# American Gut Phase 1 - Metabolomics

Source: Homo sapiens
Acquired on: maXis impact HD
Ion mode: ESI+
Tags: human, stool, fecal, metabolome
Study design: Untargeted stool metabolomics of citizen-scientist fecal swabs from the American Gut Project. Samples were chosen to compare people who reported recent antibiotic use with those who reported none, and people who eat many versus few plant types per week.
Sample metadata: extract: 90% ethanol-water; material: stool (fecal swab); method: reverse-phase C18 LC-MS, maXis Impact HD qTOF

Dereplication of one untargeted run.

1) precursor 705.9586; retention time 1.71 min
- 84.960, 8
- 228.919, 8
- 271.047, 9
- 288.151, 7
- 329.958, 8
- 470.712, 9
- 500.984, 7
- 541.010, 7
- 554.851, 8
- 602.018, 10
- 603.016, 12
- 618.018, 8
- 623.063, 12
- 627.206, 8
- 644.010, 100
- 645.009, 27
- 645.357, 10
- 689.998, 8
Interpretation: Ion C14H16FKN7O19P2+; neutral C14H16FN7O19P2, RDBE 11; structure open.

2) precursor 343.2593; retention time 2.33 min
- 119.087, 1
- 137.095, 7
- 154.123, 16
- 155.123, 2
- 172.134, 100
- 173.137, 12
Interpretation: The ion is C18H35N2O4+. Class: Carboxylic acids and derivatives. (p = 1.00)

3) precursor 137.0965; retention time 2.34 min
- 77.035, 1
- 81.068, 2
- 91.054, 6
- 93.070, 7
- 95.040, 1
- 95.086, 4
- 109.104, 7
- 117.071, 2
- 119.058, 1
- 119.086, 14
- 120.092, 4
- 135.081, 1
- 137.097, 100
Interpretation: The ion is C9H13O+. Possibly formed in the source. (p = 1.00)
